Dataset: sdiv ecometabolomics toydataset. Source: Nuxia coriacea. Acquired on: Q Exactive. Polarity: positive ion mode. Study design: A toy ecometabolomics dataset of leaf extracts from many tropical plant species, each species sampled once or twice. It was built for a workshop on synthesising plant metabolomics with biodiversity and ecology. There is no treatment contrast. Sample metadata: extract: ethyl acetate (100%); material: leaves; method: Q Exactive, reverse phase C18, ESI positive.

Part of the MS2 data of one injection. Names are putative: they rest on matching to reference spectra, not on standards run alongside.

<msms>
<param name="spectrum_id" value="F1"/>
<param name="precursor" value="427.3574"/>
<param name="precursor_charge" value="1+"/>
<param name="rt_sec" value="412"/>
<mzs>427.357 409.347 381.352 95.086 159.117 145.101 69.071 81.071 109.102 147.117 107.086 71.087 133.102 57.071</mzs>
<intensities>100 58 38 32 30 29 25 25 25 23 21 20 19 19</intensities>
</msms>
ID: Ion formula C29H47O2+; adduct and structure open. (p = 0.99).
Peak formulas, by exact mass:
  427.357 C29H47O2+ (precursor)
  409.347 C29H45O+ (H2O lost)
  381.352 C28H45+ (CH2O2 lost)
  159.117 C12H15+
  147.117 C11H15+
  145.101 C11H13+
  133.102 C10H13+
  109.102 C8H13+
  107.086 C8H11+
  95.086 C7H11+
  81.071 C6H9+
  71.087 C5H11+
  69.071 C5H9+
  57.071 C4H9+

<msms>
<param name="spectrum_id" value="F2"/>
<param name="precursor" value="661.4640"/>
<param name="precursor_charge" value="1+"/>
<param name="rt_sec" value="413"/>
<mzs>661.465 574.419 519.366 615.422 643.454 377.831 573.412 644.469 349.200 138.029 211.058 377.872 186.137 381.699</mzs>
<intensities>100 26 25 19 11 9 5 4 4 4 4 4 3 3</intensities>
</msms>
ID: C37H66NaO8+; most likely C37H66O8 as [M+Na]+. No structure assigned. Likely class: Fatty Acyls. (p = 0.92).
Chance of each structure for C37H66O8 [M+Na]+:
  CCCCCCCCCCCCCCCC(=O)OCC(O)COC(=O)CC=CCC1C(O)CC(O)C1C=CC(O)CCCCC: 0.09
  Bullatalicin, CCCCCCCCCCC(O)C1CCC(C(O)CCC(O)C2CCC(CCCCCCCC(O)CC3=CC(C)OC3=O)O2)O1: 0.07
  CCCCCCCCCCCCCCCC(=O)OC(CO)COC(=O)CC=CCC1C(O)CC(O)C1C=CC(O)CCCCC: 0.05
  not listed: 0.79
Peak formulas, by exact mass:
  661.465 C37H66NaO8+ (precursor)
  644.469 C37H65NaO7+•
  643.454 C37H64NaO7+ (H2O lost)
  615.422 C35H60NaO7+ (C2H6O lost)
  574.419 C33H59NaO6+•
  573.412 C33H58NaO6+ (C4H8O2 lost)
  519.366 C29H52NaO6+ (C8H14O2 lost)
  349.200 C18H30NaO5+
  211.058 C8H12NaO5+

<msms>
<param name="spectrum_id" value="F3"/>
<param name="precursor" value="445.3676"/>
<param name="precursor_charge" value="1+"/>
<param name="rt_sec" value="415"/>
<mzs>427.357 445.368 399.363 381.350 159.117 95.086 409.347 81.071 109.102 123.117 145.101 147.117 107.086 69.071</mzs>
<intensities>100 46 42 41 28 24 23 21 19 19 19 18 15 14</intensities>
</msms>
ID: Ion formula C29H49O3+; adduct and structure open. (p = 1.00).
Peak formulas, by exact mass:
  445.368 C29H49O3+ (precursor)
  427.357 C29H47O2+ (H2O lost)
  409.347 C29H45O+ (2 H2O lost)
  399.363 C28H47O+ (CH2O2 lost)
  159.117 C12H15+
  147.117 C11H15+
  145.101 C11H13+
  123.117 C9H15+
  109.102 C8H13+
  107.086 C8H11+
  95.086 C7H11+
  81.071 C6H9+
  69.071 C5H9+

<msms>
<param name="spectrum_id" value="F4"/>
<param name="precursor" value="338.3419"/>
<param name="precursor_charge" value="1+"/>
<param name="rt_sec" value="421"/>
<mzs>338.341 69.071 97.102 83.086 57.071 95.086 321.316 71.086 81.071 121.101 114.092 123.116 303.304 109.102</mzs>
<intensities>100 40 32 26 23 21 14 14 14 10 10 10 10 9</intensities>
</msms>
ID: Tentative: FA 22:1 amide (C22H43NO, [M+H]+). The chain is known only by its carbons and double bonds. (fatty acid amide).
Peak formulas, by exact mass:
  338.341 C22H44NO+ (precursor)
  321.316 C22H41O+ (NH3 lost)
  303.304 C22H39+ (H2O + NH3 lost)
  121.101 C9H13+
  114.092 C6H12NO+
  109.102 C8H13+
  97.102 C7H13+
  95.086 C7H11+
  83.086 C6H11+
  81.071 C6H9+
  71.086 C5H11+
  69.071 C5H9+
  57.071 C4H9+

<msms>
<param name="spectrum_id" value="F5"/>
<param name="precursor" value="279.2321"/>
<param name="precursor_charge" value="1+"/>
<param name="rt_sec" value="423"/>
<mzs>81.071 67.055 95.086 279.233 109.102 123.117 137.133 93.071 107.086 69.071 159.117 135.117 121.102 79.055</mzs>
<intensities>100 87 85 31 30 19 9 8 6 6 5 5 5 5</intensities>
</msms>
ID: Ion formula C18H31O2+; adduct and structure open. Likely class: Fatty Acyls. (p = 1.00).
Peak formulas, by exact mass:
  279.233 C18H31O2+ (precursor)
  137.133 C10H17+ (C8H14O2 lost)
  135.117 C10H15+ (C8H16O2 lost)
  123.117 C9H15+ (C9H16O2 lost)
  121.102 C9H13+ (C9H18O2 lost)
  109.102 C8H13+ (C10H18O2 lost)
  107.086 C8H11+ (C10H20O2 lost)
  95.086 C7H11+ (C11H20O2 lost)
  93.071 C7H9+ (C11H22O2 lost)
  81.071 C6H9+ (C12H22O2 lost)
  79.055 C6H7+
  69.071 C5H9+
  67.055 C5H7+

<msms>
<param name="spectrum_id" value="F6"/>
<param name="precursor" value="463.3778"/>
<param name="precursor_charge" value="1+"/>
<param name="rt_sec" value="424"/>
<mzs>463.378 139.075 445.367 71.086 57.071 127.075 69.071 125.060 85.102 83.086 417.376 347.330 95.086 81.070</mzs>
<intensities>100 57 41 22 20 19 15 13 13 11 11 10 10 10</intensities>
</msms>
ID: Ion formula C29H51O4+; adduct and structure open. (p = 0.98).
Peak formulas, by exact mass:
  463.378 C29H51O4+ (precursor)
  445.367 C29H49O3+ (H2O lost)
  417.376 C28H49O2+ (CH2O2 lost)
  139.075 C8H11O2+
  127.075 C7H11O2+
  125.060 C7H9O2+
  95.086 C7H11+
  85.102 C6H13+
  83.086 C6H11+
  81.070 C6H9+
  71.086 C5H11+
  69.071 C5H9+
  57.071 C4H9+

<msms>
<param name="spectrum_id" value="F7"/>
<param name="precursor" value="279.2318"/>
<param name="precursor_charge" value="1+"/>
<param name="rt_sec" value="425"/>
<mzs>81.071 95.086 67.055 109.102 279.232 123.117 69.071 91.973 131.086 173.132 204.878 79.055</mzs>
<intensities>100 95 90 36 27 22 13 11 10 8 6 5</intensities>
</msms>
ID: Ion formula C18H31O2+; adduct and structure open. Likely class: Fatty Acyls. (p = 1.00).
Peak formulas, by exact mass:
  279.232 C18H31O2+ (precursor)
  131.086 C10H11+ (C8H20O2 lost)
  123.117 C9H15+ (C9H16O2 lost)
  109.102 C8H13+ (C10H18O2 lost)
  95.086 C7H11+ (C11H20O2 lost)
  81.071 C6H9+ (C12H22O2 lost)
  79.055 C6H7+
  69.071 C5H9+
  67.055 C5H7+

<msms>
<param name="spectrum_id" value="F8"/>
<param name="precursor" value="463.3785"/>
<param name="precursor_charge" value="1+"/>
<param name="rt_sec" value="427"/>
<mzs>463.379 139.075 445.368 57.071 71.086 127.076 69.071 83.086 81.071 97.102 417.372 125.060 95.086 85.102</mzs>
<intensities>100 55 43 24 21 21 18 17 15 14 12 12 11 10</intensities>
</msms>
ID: Ion formula C29H51O4+; adduct and structure open. (p = 0.99).
Peak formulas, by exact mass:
  463.379 C29H51O4+ (precursor)
  445.368 C29H49O3+ (H2O lost)
  417.372 C28H49O2+ (CH2O2 lost)
  139.075 C8H11O2+
  127.076 C7H11O2+
  125.060 C7H9O2+
  97.102 C7H13+
  95.086 C7H11+
  85.102 C6H13+
  83.086 C6H11+
  81.071 C6H9+
  71.086 C5H11+
  69.071 C5H9+
  57.071 C4H9+

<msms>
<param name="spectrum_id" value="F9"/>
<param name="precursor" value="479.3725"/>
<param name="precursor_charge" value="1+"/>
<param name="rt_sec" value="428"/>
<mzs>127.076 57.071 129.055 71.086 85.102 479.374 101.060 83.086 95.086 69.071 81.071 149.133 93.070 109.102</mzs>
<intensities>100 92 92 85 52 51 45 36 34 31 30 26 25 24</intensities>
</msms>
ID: Best ion formula, uncertain: C29H51O5+. Another ion of the same compound would help confirm this. (p = 0.73).
Peak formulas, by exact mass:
  479.374 C29H51O5+ (precursor)
  149.133 C11H17+
  129.055 C6H9O3+
  127.076 C7H11O2+
  109.102 C8H13+
  101.060 C5H9O2+
  95.086 C7H11+
  93.070 C7H9+
  85.102 C6H13+
  83.086 C6H11+
  81.071 C6H9+
  71.086 C5H11+
  69.071 C5H9+
  57.071 C4H9+

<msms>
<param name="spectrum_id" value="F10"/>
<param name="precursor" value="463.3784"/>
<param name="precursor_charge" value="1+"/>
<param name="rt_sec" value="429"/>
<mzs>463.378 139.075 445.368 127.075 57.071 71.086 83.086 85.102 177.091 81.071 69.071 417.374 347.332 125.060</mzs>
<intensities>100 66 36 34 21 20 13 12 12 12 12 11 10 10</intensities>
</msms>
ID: Ion formula C29H51O4+; adduct and structure open. (p = 0.98).
Peak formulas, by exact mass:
  463.378 C29H51O4+ (precursor)
  445.368 C29H49O3+ (H2O lost)
  417.374 C28H49O2+ (CH2O2 lost)
  347.332 C24H43O+ (C5H8O3 lost)
  177.091 C11H13O2+
  139.075 C8H11O2+
  127.075 C7H11O2+
  125.060 C7H9O2+
  85.102 C6H13+
  83.086 C6H11+
  81.071 C6H9+
  71.086 C5H11+
  69.071 C5H9+
  57.071 C4H9+

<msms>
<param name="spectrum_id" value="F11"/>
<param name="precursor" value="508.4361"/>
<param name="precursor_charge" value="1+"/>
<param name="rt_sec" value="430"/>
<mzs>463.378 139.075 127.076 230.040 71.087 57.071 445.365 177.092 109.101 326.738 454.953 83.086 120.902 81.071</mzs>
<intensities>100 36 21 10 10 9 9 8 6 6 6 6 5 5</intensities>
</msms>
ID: Ion formula C31H58NO4+; adduct and structure open. (p = 0.98).
Peak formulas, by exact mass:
  463.378 C29H51O4+ (C2H7N lost)
  177.092 C11H13O2+
  139.075 C8H11O2+
  127.076 C7H11O2+
  109.101 C8H13+
  83.086 C6H11+
  81.071 C6H9+
  71.087 C5H11+
  57.071 C4H9+

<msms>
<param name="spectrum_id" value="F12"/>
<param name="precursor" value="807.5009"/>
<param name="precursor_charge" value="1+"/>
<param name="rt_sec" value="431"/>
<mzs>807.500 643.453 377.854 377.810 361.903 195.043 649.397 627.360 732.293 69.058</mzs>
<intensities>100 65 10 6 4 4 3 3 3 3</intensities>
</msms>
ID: No confident match or formula.

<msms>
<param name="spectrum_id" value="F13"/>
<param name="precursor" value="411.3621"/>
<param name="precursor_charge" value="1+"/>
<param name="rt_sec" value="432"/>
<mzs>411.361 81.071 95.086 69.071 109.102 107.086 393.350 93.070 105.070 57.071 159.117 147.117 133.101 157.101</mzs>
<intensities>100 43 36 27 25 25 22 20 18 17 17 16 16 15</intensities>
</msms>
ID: Ion formula C29H47O+; adduct and structure open. Likely class: Steroids and steroid derivatives. (p = 1.00).
Peak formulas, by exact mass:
  411.361 C29H47O+ (precursor)
  159.117 C12H15+
  157.101 C12H13+
  147.117 C11H15+
  133.101 C10H13+
  109.102 C8H13+
  107.086 C8H11+
  105.070 C8H9+
  95.086 C7H11+
  93.070 C7H9+
  81.071 C6H9+
  69.071 C5H9+
  57.071 C4H9+

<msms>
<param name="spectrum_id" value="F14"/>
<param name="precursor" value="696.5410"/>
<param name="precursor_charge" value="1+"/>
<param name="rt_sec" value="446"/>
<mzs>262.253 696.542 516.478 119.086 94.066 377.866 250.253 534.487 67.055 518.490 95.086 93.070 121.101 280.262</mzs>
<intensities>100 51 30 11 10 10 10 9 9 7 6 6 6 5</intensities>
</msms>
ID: Ion formula C40H74NO8+; adduct and structure open. Likely class: Sphingolipids. (p = 1.00).
Peak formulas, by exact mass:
  696.542 C40H74NO8+ (precursor)
  534.487 C34H64NO3+ (C6H10O5 lost)
  516.478 C34H62NO2+ (C6H12O6 lost)
  262.253 C18H32N+
  250.253 C17H32N+
  121.101 C9H13+
  119.086 C9H11+
  95.086 C7H11+
  94.066 C6H8N+
  93.070 C7H9+
  67.055 C5H7+

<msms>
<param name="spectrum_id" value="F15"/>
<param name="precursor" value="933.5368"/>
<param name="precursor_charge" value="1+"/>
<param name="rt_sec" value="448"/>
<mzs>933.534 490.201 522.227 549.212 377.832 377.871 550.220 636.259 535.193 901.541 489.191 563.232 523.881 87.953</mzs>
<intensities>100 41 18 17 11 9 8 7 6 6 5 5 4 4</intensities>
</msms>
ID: No confident match or formula.

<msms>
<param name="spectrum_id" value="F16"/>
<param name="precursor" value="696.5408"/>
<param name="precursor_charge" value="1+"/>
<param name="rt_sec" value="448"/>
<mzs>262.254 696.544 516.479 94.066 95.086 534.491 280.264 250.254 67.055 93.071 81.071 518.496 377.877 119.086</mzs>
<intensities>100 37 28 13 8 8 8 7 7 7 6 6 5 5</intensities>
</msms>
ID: Ion formula C40H74NO8+; adduct and structure open. Likely class: Sphingolipids. (p = 1.00).
Peak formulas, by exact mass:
  696.544 C40H74NO8+ (precursor)
  534.491 C34H64NO3+ (C6H10O5 lost)
  518.496 C34H64NO2+ (C6H10O6 lost)
  516.479 C34H62NO2+ (C6H12O6 lost)
  280.264 C18H34NO+
  262.254 C18H32N+
  250.254 C17H32N+
  119.086 C9H11+
  95.086 C7H11+
  94.066 C6H8N+
  93.071 C7H9+
  81.071 C6H9+
  67.055 C5H7+

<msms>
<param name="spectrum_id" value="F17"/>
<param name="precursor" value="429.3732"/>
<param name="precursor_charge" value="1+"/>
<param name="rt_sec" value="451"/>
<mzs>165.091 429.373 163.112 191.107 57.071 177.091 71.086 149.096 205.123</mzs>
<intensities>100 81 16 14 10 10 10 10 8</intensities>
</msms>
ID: Ion formula C29H49O2+; adduct and structure open. Likely class: Prenol lipids. (p = 0.99).
Chance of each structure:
  Cc1c(C)c2c(c(C)c1O)C=CC(C)(CCCC(C)CCCC(C)CCCC(C)C)O2 as [M+H]+: 0.12
  Tocopherylquinone, CC1=C(C)C(=O)C(CCC(C)(O)CCCC(C)CCCC(C)CCCC(C)C)=C(C)C1=O as [M+H-H2O]+: 0.09
  Cc1c(C)c2c(c(C)c1O)CCC(C)(CCCC(C)CCCC(C)CCCC(C)(C)O)O2 as [M+H-H2O]+: 0.04
  13-hydroxy-alpha-tocopherol, Cc1c(C)c2c(c(C)c1O)CCC(C)(CCCC(C)CCCC(C)CCCC(C)CO)O2 as [M+H-H2O]+: 0.03
  not listed: 0.72
Peak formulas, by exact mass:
  429.373 C29H49O2+ (precursor)
  205.123 C13H17O2+
  191.107 C12H15O2+
  177.091 C11H13O2+
  165.091 C10H13O2+
  163.112 C11H15O+
  149.096 C10H13O+
  71.086 C5H11+
  57.071 C4H9+

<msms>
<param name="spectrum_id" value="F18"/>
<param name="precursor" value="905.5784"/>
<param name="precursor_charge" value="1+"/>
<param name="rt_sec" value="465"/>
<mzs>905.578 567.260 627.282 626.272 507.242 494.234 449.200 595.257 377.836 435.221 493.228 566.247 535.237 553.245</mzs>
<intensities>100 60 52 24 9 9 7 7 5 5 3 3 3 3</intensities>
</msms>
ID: Not annotated.

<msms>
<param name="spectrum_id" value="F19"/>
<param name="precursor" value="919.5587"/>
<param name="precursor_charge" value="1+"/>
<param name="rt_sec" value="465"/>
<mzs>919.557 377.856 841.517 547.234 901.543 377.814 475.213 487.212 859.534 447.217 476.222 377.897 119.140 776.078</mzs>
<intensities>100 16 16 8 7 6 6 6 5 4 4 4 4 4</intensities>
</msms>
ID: No annotation.

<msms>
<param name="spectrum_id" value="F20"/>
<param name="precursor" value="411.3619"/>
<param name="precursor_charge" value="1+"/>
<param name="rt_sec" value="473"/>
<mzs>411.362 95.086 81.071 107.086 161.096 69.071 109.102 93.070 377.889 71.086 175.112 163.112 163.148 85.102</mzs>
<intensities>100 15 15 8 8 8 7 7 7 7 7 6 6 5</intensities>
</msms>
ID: Best ion formula, uncertain: C29H47O+. Likely class: Steroids and steroid derivatives. (p = 0.87).
Peak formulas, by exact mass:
  411.362 C29H47O+ (precursor)
  175.112 C12H15O+
  163.148 C12H19+
  163.112 C11H15O+
  161.096 C11H13O+
  109.102 C8H13+
  107.086 C8H11+
  95.086 C7H11+
  93.070 C7H9+
  85.102 C6H13+
  81.071 C6H9+
  71.086 C5H11+
  69.071 C5H9+

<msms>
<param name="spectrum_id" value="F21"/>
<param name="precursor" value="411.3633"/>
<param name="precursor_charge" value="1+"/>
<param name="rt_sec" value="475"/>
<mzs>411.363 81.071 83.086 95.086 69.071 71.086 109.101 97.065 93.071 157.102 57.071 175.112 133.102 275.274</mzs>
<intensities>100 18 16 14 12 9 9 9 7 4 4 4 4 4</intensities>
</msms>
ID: C29H47O+; most likely C29H46O as [M+H]+. No structure assigned. Likely class: Steroids and steroid derivatives. (p = 0.78).
Chance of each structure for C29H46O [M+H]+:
  Stigmasta-4,6-dien-3-one, CCC(CCC(C)C1CCC2C3C=CC4=CC(=O)CCC4(C)C3CCC12C)C(C)C: 0.40
  Stigmasta-3,5-dien-7-one, CCC(CCC(C)C1CCC2C3C(=O)C=C4C=CCCC4(C)C3CCC12C)C(C)C: 0.06
  CCC(CCC(C)C1CCC2C3CC(=O)C4=CC=CCC4(C)C3CCC12C)C(C)C: 0.04
  not listed: 0.50
Peak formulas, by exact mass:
  411.363 C29H47O+ (precursor)
  275.274 C20H35+ (C9H12O lost)
  175.112 C12H15O+
  157.102 C12H13+
  133.102 C10H13+
  109.101 C8H13+
  97.065 C6H9O+
  95.086 C7H11+
  93.071 C7H9+
  83.086 C6H11+
  81.071 C6H9+
  71.086 C5H11+
  69.071 C5H9+
  57.071 C4H9+
